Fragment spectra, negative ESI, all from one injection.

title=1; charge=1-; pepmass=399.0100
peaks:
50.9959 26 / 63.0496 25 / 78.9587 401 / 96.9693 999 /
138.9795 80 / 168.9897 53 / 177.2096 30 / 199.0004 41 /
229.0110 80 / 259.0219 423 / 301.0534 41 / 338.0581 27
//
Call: Ion C8H17O14P2-, likely [M-H]- of C8H18O14P2; structure open. Likely class: Organooxygen compounds. Confidence 0.95. RT 6.3 min. CE 35.
Candidates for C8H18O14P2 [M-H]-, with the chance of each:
- O=C(C(O)C(O)COP(=O)(O)O)C(O)C(O)C(O)COP(=O)(O)O (in silico) (19%)
- O=P(O)(O)OCC(O)C(O)C1OC(OP(=O)(O)O)C(O)C(O)C1O (4%)
- other (77%)
Fragment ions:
- 259.0219 = C6H12O9P-
- 229.0110 = C5H10O8P-
- 199.0004 = C4H8O7P-
- 168.9897 = C3H6O6P-
- 138.9795 = C2H4O5P-
- 96.9693 = H2O4P-
- 78.9587 = O3P-

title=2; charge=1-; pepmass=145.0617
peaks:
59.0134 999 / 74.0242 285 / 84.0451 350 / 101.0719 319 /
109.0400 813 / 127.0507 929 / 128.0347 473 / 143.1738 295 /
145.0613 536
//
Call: Ion C5H9N2O3-, likely [M-H]- of C5H10N2O3; structure open. Confidence 0.96. RT 6.4 min. CE 35.
Candidates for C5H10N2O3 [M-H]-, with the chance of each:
- Glutamine, NC(=O)CCC(N)C(=O)O (32%)
- 4,4-diamino-5-oxopentanoic acid, NC(N)(C=O)CCC(=O)O (3%)
- other (65%)
Fragment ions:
- 145.0613 = precursor
- 128.0347 = C5H6NO3- loss of NH3
- 127.0507 = C5H7N2O2- loss of H2O
- 109.0400 = C5H5N2O- loss of 2 H2O
- 101.0719 = C4H9N2O- loss of CO2
- 84.0451 = C4H6NO- loss of CH3NO2
- 74.0242 = C2H4NO2- loss of C3H5NO
- 59.0134 = C2H3O2- loss of C3H6N2O

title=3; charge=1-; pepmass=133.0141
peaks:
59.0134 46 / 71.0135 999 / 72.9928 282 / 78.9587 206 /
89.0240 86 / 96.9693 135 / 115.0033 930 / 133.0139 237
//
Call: Ion formula C4H5O5-; adduct and structure open. Confidence 1.00. RT 6.3 min. CE 35.
Fragment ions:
- 133.0139 = precursor
- 115.0033 = C4H3O4- loss of H2O
- 89.0240 = C3H5O3- loss of CO2
- 72.9928 = C2HO3- loss of C2H4O2
- 71.0135 = C3H3O2- loss of CH2O3
- 59.0134 = C2H3O2- loss of C2H2O3

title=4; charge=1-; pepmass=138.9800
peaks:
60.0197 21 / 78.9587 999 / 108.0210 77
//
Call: Ion formula C2H4O5P-; adduct and structure open. Confidence 0.97. RT 6.3 min. CE 35.
Fragment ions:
- 78.9587 = O3P- loss of C2H4O2

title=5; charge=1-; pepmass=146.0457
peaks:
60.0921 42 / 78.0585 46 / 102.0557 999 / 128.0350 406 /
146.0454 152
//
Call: Ion formula C5H8NO4-; adduct and structure open. Confidence 1.00. RT 6.4 min. CE 35.
Fragment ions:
- 146.0454 = precursor
- 128.0350 = C5H6NO3- loss of H2O
- 102.0557 = C4H8NO2- loss of CO2

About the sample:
Species: Vibrio cholerae
Instrument: Thermo Fusion Orbitrap
Sample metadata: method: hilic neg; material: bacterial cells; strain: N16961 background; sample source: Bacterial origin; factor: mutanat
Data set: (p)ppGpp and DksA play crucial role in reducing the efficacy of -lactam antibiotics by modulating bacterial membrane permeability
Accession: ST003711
